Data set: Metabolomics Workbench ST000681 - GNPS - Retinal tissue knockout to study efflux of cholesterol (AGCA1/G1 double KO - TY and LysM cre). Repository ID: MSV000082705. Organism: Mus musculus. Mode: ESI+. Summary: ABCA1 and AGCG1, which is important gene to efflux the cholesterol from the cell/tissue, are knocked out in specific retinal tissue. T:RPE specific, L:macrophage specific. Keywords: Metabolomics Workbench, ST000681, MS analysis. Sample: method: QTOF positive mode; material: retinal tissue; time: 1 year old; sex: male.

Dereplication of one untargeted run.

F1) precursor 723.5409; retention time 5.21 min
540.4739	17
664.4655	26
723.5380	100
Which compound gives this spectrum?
Likely formula C39H77N2O6P ([M+Na]+, ion C39H77N2NaO6P+). Class: Sphingolipids.
Fragment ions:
- 723.5380 C39H77N2NaO6P+ precursor
- 664.4655 C36H68NNaO6P+ (loss of C3H9N)

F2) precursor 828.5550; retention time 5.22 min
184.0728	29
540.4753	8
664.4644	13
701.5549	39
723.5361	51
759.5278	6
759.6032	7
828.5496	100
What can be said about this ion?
phosphatidylcholine; PC 40:9; C48H78NO8P; [M+H]+. Only the total of carbons and double bonds is known.
Fragment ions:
- 828.5496 C48H79NO8P+ precursor
- 723.5361 C42H76O7P+
- 701.5549 C47H73O4+
- 184.0728 C5H15NO4P+

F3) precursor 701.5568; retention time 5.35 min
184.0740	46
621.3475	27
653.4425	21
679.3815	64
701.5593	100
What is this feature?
Lipid: SM 34:2;O2 (C39H77N2O6P, [M+H]+).
Fragment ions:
- 701.5593 C39H78N2O6P+ precursor
- 184.0740 C5H15NO4P+

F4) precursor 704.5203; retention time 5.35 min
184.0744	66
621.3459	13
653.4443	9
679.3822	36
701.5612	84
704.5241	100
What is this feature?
Lipid: PC 30:1 (C38H74NO8P, [M+H]+).
Fragment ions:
- 704.5241 C38H75NO8P+ precursor
- 184.0744 C5H15NO4P+

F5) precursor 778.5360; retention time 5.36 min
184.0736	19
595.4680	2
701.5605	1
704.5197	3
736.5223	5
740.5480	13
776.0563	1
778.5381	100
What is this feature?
Fragments are those of a phosphatidylcholine. Mass fits PC 36:6, C44H76NO8P, as [M+H]+.
Fragment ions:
- 778.5381 C44H77NO8P+ precursor
- 184.0736 C5H15NO4P+

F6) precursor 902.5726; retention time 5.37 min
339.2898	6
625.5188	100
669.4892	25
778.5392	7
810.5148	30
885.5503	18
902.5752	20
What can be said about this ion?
The ion is C47H85NO13P+. Class: Glycerophospholipids.
Fragment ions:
- 902.5752 C47H85NO13P+ precursor
- 885.5503 C47H82O13P+ (loss of NH3)
- 810.5148 C40H77NO13P+ (loss of C7H8)
- 778.5392 C44H77NO8P+
- 669.4892 C38H70O7P+
- 339.2898 C21H39O3+

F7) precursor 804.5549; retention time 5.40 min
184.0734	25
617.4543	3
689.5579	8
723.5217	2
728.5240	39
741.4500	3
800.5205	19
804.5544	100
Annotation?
Lipid: PC 38:7 (C46H78NO8P, [M+H]+).
Fragment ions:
- 804.5544 C46H79NO8P+ precursor
- 728.5240 C40H75NO8P+ (loss of C6H4)
- 617.4543 C34H66O7P+
- 184.0734 C5H15NO4P+

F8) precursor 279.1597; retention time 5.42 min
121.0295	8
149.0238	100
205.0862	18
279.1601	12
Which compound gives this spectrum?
The ion is C16H23O4+. Class: Benzene and substituted derivatives. Possibly formed in the source.
Fragment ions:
- 279.1601 C16H23O4+ precursor
- 205.0862 C12H13O3+ (loss of C4H10O)
- 149.0238 C8H5O3+
- 121.0295 C7H5O2+

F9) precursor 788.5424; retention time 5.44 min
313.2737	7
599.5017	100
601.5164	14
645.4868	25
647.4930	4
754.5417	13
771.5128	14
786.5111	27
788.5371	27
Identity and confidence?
Lipid: PG 36:4 (C42H75O10P, [M+NH4]+).
Fragment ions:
- 788.5371 C42H79NO10P+ precursor
- 645.4868 C36H70O7P+
- 599.5017 C39H67O4+
- 313.2737 C19H37O3+

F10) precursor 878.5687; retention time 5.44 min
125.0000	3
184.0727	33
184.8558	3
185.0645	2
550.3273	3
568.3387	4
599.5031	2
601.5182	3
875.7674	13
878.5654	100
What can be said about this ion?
Fragments are those of a phosphatidylcholine. Mass fits PC 44:12, C52H80NO8P, as [M+H]+.
Fragment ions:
- 878.5654 C52H81NO8P+ precursor
- 601.5182 C39H69O4+
- 599.5031 C39H67O4+
- 568.3387 C30H51NO7P+
- 550.3273 C30H49NO6P+
- 184.0727 C5H15NO4P+
- 125.0000 C2H6O4P+

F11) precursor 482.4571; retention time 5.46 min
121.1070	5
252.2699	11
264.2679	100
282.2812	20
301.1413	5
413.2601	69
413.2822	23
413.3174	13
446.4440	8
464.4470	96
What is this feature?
Head-group and chain ions give ceramide: Cer 18:1;O2/12:0, C30H59NO3, [M+H]+.
Fragment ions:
- 464.4470 C30H58NO2+ (loss of H2O)
- 282.2812 C18H36NO+
- 264.2679 C18H34N+
- 252.2699 C17H34N+

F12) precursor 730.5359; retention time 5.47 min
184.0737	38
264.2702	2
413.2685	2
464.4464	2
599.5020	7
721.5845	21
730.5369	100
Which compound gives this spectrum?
Lipid: PC 32:2 (C40H76NO8P, [M+H]+). Only the total of carbons and double bonds is known.
Fragment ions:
- 730.5369 C40H77NO8P+ precursor
- 599.5020 C39H67O4+
- 464.4464 C30H58NO2+
- 413.2685 C19H42O7P+
- 264.2702 C18H34N+
- 184.0737 C5H15NO4P+
